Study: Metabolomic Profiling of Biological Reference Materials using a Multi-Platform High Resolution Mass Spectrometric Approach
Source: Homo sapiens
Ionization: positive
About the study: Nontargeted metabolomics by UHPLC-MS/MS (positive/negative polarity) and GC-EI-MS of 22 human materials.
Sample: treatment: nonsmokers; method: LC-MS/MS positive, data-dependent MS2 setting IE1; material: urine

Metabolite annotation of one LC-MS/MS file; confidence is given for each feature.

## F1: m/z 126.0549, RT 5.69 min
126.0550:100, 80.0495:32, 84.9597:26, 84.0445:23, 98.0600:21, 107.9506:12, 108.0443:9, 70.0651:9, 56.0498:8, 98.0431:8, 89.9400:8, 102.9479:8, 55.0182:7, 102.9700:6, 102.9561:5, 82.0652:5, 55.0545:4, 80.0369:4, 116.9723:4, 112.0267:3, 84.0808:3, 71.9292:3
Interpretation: Composition C6H8NO2+; not identified further. (p = 0.95).
Peaks: 55.0182 C3H3O+ loss of C3H5NO; 55.0545 C4H7+ loss of C2HNO2; 56.0498 C3H6N+ loss of C3H2O2; 70.0651 C4H8N+ loss of C2O2; 80.0495 C5H6N+ loss of CH2O2; 82.0652 C5H8N+ loss of CO2; 84.0445 C4H6NO+ loss of C2H2O; 98.0600 C5H8NO+ loss of CO; 108.0443 C6H6NO+ loss of H2O; 126.0550 precursor

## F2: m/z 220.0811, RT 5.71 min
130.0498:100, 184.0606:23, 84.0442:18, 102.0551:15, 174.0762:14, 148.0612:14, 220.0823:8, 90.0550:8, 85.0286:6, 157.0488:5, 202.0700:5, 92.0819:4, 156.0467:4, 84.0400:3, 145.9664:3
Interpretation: Likely formula C8H13NO6 ([M+H]+, ion C8H14NO6+). Likely class: Carboxylic acids and derivatives. (p = 0.98).
Peaks: 84.0442 C4H6NO+; 85.0286 C4H5O2+; 90.0550 C3H8NO2+; 102.0551 C4H8NO2+; 130.0498 C5H8NO3+ loss of C3H6O3; 148.0612 C5H10NO4+ loss of C3H4O2; 157.0488 C7H9O4+ loss of CH5NO2; 174.0762 C7H12NO4+ loss of CH2O2; 184.0606 C8H10NO4+ loss of 2 H2O; 202.0700 C8H12NO5+ loss of H2O; 220.0823 precursor
Chance of each structure for C8H13NO6 [M+H]+: 49% N-lactoylglutamic acid, CC(O)C(=O)NC(CCC(=O)O)C(=O)O; 51% other

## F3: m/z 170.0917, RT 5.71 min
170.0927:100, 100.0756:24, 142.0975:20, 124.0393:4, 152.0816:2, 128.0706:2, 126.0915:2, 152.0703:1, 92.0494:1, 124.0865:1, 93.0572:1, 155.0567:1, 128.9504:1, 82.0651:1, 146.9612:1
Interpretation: Likely formula C7H11N3O2 ([M+H]+, ion C7H12N3O2+). (p = 0.95).
Peaks: 92.0494 C6H6N+ loss of CH6N2O2; 100.0756 C5H10NO+ loss of C2H2N2O; 124.0393 C6H6NO2+ loss of CH6N2; 124.0865 C6H10N3+ loss of CH2O2; 128.0706 C6H10NO2+ loss of CH2N2; 142.0975 C6H12N3O+ loss of CO; 152.0816 C7H10N3O+ loss of H2O; 170.0927 precursor

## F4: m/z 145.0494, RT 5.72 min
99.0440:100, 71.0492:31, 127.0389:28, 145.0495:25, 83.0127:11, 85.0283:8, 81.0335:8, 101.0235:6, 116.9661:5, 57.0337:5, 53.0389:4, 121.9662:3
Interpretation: Composition C6H9O4+; not identified further. (p = 1.00).
Peaks: 57.0337 C3H5O+ loss of C3H4O3; 71.0492 C4H7O+ loss of C2H2O3; 81.0335 C5H5O+ loss of CH2O2 + H2O; 83.0127 C4H3O2+ loss of C2H6O2; 85.0283 C4H5O2+ loss of C2H4O2; 99.0440 C5H7O2+ loss of CH2O2; 101.0235 C4H5O3+ loss of C2H4O; 127.0389 C6H7O3+ loss of H2O; 145.0495 precursor

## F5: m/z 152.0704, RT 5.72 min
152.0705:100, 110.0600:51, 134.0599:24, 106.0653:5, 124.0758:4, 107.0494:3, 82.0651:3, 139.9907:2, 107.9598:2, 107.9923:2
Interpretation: Composition C8H10NO2+; not identified further. (p = 1.00).
Peaks: 82.0651 C5H8N+ loss of C3H2O2; 106.0653 C7H8N+ loss of CH2O2; 107.0494 C7H7O+ loss of CH3NO; 110.0600 C6H8NO+ loss of C2H2O; 124.0758 C7H10NO+ loss of CO; 134.0599 C8H8NO+ loss of H2O; 152.0705 precursor

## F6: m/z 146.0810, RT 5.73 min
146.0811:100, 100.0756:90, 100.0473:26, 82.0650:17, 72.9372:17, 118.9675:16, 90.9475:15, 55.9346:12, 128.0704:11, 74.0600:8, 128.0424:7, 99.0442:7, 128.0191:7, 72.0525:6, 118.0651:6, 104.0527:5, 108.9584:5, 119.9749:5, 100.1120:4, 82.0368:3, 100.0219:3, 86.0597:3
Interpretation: Likely formula C6H11NO3 ([M+H]+, ion C6H12NO3+). Likely class: Carboxylic acids and derivatives. (p = 0.97).
Peaks: 74.0600 C3H8NO+ loss of C3H4O2; 82.0650 C5H8N+ loss of CH2O2 + H2O; 99.0442 C5H7O2+ loss of CH5NO; 100.0756 C5H10NO+ loss of CH2O2; 128.0704 C6H10NO2+ loss of H2O; 146.0811 precursor
Chance of each structure for C6H11NO3 [M+H]+: 7% O=C(O)C1CCC(O)CN1; 5% O=C(O)C1CC(O)CCN1; 88% other

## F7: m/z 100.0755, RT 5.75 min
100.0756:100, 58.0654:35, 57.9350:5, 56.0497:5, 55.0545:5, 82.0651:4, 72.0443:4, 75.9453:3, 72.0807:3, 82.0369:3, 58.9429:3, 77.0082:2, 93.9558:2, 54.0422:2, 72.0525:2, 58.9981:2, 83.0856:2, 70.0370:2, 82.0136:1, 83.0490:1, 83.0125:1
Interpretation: Composition C5H10NO+; not identified further. (p = 1.00).
Peaks: 55.0545 C4H7+ loss of CH3NO; 56.0497 C3H6N+ loss of C2H4O; 58.0654 C3H8N+ loss of C2H2O; 72.0443 C3H6NO+ loss of C2H4; 72.0807 C4H10N+ loss of CO; 82.0651 C5H8N+ loss of H2O; 100.0756 precursor

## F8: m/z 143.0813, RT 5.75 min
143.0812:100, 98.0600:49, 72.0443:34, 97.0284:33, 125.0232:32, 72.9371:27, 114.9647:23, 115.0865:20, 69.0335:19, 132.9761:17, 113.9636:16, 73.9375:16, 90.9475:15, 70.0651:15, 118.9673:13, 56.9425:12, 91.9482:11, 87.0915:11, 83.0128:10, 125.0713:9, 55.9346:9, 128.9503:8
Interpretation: Composition C6H11N2O2+; not identified further. (p = 1.00).
Peaks: 69.0335 C4H5O+ loss of C2H6N2O; 70.0651 C4H8N+ loss of C2H3NO2; 72.0443 C3H6NO+ loss of C3H5NO; 83.0128 C4H3O2+ loss of C2H8N2; 87.0915 C4H11N2+ loss of C2O2; 97.0284 C5H5O2+ loss of CH6N2; 98.0600 C5H8NO+ loss of CH3NO; 115.0865 C5H11N2O+ loss of CO; 125.0713 C6H9N2O+ loss of H2O; 143.0812 precursor

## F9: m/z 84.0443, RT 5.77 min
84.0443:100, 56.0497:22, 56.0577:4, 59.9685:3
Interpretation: Composition C4H6NO+; not identified further. May be an in-source fragment. (p = 0.98).
Peaks: 56.0497 C3H6N+ loss of CO; 84.0443 precursor

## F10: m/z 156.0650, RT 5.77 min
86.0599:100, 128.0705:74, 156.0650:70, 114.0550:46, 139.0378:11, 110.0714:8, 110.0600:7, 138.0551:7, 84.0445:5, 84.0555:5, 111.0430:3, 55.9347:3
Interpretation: Composition C7H10NO3+; not identified further. (p = 1.00).
Peaks: 84.0445 C4H6NO+ loss of C3H4O2; 86.0599 C4H8NO+ loss of C3H2O2; 110.0600 C6H8NO+ loss of CH2O2; 114.0550 C5H8NO2+ loss of C2H2O; 128.0705 C6H10NO2+ loss of CO; 138.0551 C7H8NO2+ loss of H2O; 156.0650 precursor
Chance of each structure for C7H11NO4 [M+H-H2O]+: 30% Oxaceprol, CC(=O)N1CC(O)CC1C(=O)O; 70% other

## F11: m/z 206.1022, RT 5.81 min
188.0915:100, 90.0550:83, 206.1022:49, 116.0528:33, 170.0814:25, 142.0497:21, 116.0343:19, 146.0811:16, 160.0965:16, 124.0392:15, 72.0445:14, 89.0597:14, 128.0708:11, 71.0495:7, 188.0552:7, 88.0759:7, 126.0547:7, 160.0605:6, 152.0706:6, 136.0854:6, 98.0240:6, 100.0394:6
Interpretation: Likely formula C8H15NO5 ([M+H]+, ion C8H16NO5+). (p = 0.99).
Peaks: 71.0495 C4H7O+; 72.0445 C3H6NO+; 88.0759 C4H10NO+; 89.0597 C4H9O2+; 90.0550 C3H8NO2+; 98.0240 C4H4NO2+; 100.0394 C4H6NO2+; 116.0343 C4H6NO3+ loss of C4H10O2; 124.0392 C6H6NO2+ loss of C2H10O3; 126.0547 C6H8NO2+ loss of C2H8O3; 128.0708 C6H10NO2+ loss of C2H6O3; 142.0497 C6H8NO3+ loss of C2H8O2; 146.0811 C6H12NO3+ loss of C2H4O2; 152.0706 C8H10NO2+ loss of 3 H2O; 160.0605 C6H10NO4+ loss of C2H6O; 160.0965 C7H14NO3+ loss of CH2O2; 170.0814 C8H12NO3+ loss of 2 H2O; 188.0915 C8H14NO4+ loss of H2O; 206.1022 precursor
Chance of each structure for C8H15NO5 [M+H]+: 18% 3-[(2,3-dihydroxy-3-methylbutanoyl)amino]propanoic acid, CC(C)(O)C(O)C(=O)NCCC(=O)O; 4% 3-[(2,4-dihydroxy-3-methylbutanoyl)amino]propanoic acid, CC(CO)C(O)C(=O)NCCC(=O)O; 78% other

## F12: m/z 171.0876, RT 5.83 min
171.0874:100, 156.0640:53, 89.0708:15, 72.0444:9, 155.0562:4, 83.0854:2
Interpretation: Composition C6H11N4O2+; not identified further. (p = 1.00).
Peaks: 72.0444 C3H6NO+ loss of C3H5N3O; 89.0708 C3H9N2O+ loss of C3H2N2O; 155.0562 C5H7N4O2+ loss of CH4; 156.0640 C5H8N4O2+•; 171.0874 precursor

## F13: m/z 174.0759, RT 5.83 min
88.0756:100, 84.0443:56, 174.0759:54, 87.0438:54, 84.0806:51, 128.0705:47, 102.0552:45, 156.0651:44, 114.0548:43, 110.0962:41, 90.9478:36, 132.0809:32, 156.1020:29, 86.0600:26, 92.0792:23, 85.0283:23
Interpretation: Composition C7H12NO4+; not identified further. (p = 1.00).
Peaks: 84.0443 C4H6NO+ loss of C3H6O3; 84.0806 C5H10N+ loss of C2H2O4; 85.0283 C4H5O2+ loss of C3H7NO2; 86.0600 C4H8NO+ loss of C3H4O3; 87.0438 C4H7O2+ loss of C3H5NO2; 88.0756 C4H10NO+ loss of C3H2O3; 102.0552 C4H8NO2+ loss of C3H4O2; 114.0548 C5H8NO2+ loss of C2H4O2; 128.0705 C6H10NO2+ loss of CH2O2; 156.0651 C7H10NO3+ loss of H2O; 174.0759 precursor

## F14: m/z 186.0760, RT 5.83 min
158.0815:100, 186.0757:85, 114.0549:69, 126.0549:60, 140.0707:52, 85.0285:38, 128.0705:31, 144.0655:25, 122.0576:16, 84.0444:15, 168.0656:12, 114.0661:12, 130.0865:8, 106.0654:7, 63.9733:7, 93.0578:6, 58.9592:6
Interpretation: Composition C8H12NO4+; not identified further. (p = 1.00).
Peaks: 84.0444 C4H6NO+; 85.0285 C4H5O2+; 106.0654 C7H8N+ loss of CH4O4; 114.0549 C5H8NO2+ loss of C3H4O2; 126.0549 C6H8NO2+ loss of C2H4O2; 128.0705 C6H10NO2+ loss of C2H2O2; 130.0865 C6H12NO2+ loss of C2O2; 140.0707 C7H10NO2+ loss of CH2O2; 144.0655 C6H10NO3+ loss of C2H2O; 158.0815 C7H12NO3+ loss of CO; 168.0656 C8H10NO3+ loss of H2O; 186.0757 precursor

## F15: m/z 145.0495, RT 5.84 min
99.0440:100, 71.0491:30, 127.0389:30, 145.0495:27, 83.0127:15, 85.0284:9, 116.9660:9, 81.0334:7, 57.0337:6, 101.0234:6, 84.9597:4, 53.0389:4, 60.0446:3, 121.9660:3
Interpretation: Composition C6H9O4+; not identified further. (p = 1.00).
Peaks: 57.0337 C3H5O+ loss of C3H4O3; 71.0491 C4H7O+ loss of C2H2O3; 81.0334 C5H5O+ loss of CH2O2 + H2O; 83.0127 C4H3O2+ loss of C2H6O2; 85.0284 C4H5O2+ loss of C2H4O2; 99.0440 C5H7O2+ loss of CH2O2; 101.0234 C4H5O3+ loss of C2H4O; 127.0389 C6H7O3+ loss of H2O; 145.0495 precursor

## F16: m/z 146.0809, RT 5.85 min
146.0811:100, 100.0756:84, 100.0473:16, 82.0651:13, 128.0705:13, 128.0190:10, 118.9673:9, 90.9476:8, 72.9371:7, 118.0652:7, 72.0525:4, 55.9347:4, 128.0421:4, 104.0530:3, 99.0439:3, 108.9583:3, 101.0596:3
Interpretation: Likely formula C6H11NO3 ([M+H]+, ion C6H12NO3+). Likely class: Carboxylic acids and derivatives. (p = 0.98).
Peaks: 82.0651 C5H8N+ loss of CH2O2 + H2O; 100.0756 C5H10NO+ loss of CH2O2; 128.0705 C6H10NO2+ loss of H2O; 146.0811 precursor
Chance of each structure for C6H11NO3 [M+H]+: 7% O=C(O)C1CCC(O)CN1; 5% O=C(O)C1CC(O)CCN1; 88% other

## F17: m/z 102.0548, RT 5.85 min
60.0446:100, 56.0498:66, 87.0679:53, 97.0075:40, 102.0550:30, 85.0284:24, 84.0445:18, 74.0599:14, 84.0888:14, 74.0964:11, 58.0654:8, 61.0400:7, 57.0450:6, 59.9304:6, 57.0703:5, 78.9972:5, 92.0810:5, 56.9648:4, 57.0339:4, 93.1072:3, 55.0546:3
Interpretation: Composition C4H8NO2+; not identified further. May be an in-source fragment. (p = 1.00).
Peaks: 56.0498 C3H6N+ loss of CH2O2; 57.0339 C3H5O+ loss of CH3NO; 58.0654 C3H8N+ loss of CO2; 60.0446 C2H6NO+ loss of C2H2O; 74.0599 C3H8NO+ loss of CO; 84.0445 C4H6NO+ loss of H2O; 85.0284 C4H5O2+ loss of NH3; 102.0550 precursor

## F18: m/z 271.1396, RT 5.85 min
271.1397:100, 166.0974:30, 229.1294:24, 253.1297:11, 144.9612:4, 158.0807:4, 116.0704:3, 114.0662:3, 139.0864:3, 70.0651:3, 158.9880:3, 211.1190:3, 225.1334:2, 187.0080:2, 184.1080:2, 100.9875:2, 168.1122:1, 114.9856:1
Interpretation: Likely formula C11H18N4O4 ([M+H]+, ion C11H19N4O4+). Likely class: Carboxylic acids and derivatives. (p = 0.95).
Peaks: 70.0651 C4H8N+; 100.9875 C3HO4+; 114.0662 C4H8N3O+; 116.0704 C5H10NO2+; 139.0864 C7H11N2O+; 158.0807 C7H12NO3+; 166.0974 C8H12N3O+; 168.1122 C8H14N3O+; 184.1080 C8H14N3O2+ loss of C3H5NO2; 211.1190 C9H15N4O2+ loss of C2H4O2; 229.1294 C9H17N4O3+ loss of C2H2O; 253.1297 C11H17N4O3+ loss of H2O; 271.1397 precursor
Chance of each structure for C11H18N4O4 [M+H]+: 20% CC(=O)NC(CCCN=C1NC(=O)C(C)N1)C(=O)O (in silico); 80% other

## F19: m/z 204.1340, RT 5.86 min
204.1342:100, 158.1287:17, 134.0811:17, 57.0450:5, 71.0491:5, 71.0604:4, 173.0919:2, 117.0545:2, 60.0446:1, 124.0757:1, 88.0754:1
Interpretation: Likely formula C8H17N3O3 ([M+H]+, ion C8H18N3O3+). (p = 0.98).
Peaks: 57.0450 C2H5N2+; 60.0446 C2H6NO+; 71.0491 C4H7O+; 71.0604 C3H7N2+; 88.0754 C4H10NO+; 117.0545 C5H9O3+ loss of C3H9N3; 124.0757 C7H10NO+ loss of CH8N2O2; 134.0811 C5H12NO3+ loss of C3H6N2; 158.1287 C7H16N3O+ loss of CH2O2; 173.0919 C7H13N2O3+ loss of CH5N; 204.1342 precursor
Chance of each structure for C8H17N3O3 [M+H]+: 22% CN=C(NC)NCCCC(O)C(=O)O (in silico); 78% other

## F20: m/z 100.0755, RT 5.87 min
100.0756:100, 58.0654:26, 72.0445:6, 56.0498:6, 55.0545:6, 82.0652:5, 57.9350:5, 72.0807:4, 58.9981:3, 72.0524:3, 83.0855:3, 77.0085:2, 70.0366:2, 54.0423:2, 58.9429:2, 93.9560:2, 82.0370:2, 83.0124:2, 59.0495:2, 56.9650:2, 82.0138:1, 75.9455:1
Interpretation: Composition C5H10NO+; not identified further. (p = 1.00).
Peaks: 55.0545 C4H7+ loss of CH3NO; 56.0498 C3H6N+ loss of C2H4O; 58.0654 C3H8N+ loss of C2H2O; 59.0495 C3H7O+ loss of C2H3N; 72.0445 C3H6NO+ loss of C2H4; 72.0807 C4H10N+ loss of CO; 82.0652 C5H8N+ loss of H2O; 100.0756 precursor

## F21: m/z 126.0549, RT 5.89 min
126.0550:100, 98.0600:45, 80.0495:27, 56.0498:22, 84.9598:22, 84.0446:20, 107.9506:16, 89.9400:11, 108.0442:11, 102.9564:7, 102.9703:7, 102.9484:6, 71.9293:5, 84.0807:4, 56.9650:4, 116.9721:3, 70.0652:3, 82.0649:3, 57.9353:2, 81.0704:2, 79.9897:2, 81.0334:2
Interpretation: Composition C6H8NO2+; not identified further. (p = 0.95).
Peaks: 56.0498 C3H6N+ loss of C3H2O2; 70.0652 C4H8N+ loss of C2O2; 80.0495 C5H6N+ loss of CH2O2; 81.0334 C5H5O+ loss of CH3NO; 82.0649 C5H8N+ loss of CO2; 84.0446 C4H6NO+ loss of C2H2O; 98.0600 C5H8NO+ loss of CO; 108.0442 C6H6NO+ loss of H2O; 126.0550 precursor

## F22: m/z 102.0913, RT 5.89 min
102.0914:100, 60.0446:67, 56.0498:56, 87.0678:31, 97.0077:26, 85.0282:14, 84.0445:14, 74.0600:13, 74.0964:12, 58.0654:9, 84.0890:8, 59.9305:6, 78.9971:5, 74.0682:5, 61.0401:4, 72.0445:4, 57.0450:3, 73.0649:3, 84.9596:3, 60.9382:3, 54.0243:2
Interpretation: Composition C5H12NO+; not identified further. (p = 1.00).
Peaks: 56.0498 C3H6N+ loss of C2H6O; 58.0654 C3H8N+ loss of C2H4O; 60.0446 C2H6NO+ loss of C3H6; 72.0445 C3H6NO+ loss of C2H6; 73.0649 C4H9O+ loss of CH3N; 74.0600 C3H8NO+ loss of C2H4; 74.0964 C4H12N+ loss of CO; 102.0914 precursor

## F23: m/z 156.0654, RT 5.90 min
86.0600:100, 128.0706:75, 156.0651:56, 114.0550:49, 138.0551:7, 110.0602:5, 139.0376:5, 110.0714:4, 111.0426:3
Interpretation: Composition C7H10NO3+; not identified further. (p = 1.00).
Peaks: 86.0600 C4H8NO+ loss of C3H2O2; 110.0602 C6H8NO+ loss of CH2O2; 114.0550 C5H8NO2+ loss of C2H2O; 128.0706 C6H10NO2+ loss of CO; 138.0551 C7H8NO2+ loss of H2O; 156.0651 precursor

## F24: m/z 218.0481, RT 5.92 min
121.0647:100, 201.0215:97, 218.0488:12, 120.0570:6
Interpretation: Composition C8H12NO4S+; not identified further. Likely class: Organic sulfuric acids and derivatives. (p = 1.00).
Peaks: 121.0647 C8H9O+ loss of H3NO3S; 201.0215 C8H9O4S+ loss of NH3; 218.0488 precursor

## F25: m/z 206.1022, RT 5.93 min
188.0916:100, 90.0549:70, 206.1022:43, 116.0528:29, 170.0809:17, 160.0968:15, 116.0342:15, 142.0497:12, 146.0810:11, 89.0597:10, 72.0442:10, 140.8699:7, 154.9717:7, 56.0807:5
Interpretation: Likely formula C8H15NO5 ([M+H]+, ion C8H16NO5+). (p = 0.98).
Peaks: 72.0442 C3H6NO+; 89.0597 C4H9O2+; 90.0549 C3H8NO2+; 116.0342 C4H6NO3+ loss of C4H10O2; 142.0497 C6H8NO3+ loss of C2H8O2; 146.0810 C6H12NO3+ loss of C2H4O2; 160.0968 C7H14NO3+ loss of CH2O2; 170.0809 C8H12NO3+ loss of 2 H2O; 188.0916 C8H14NO4+ loss of H2O; 206.1022 precursor
Chance of each structure for C8H15NO5 [M+H]+: 18% 3-[(2,3-dihydroxy-3-methylbutanoyl)amino]propanoic acid, CC(C)(O)C(O)C(=O)NCCC(=O)O; 4% 3-[(2,4-dihydroxy-3-methylbutanoyl)amino]propanoic acid, CC(CO)C(O)C(=O)NCCC(=O)O; 78% other
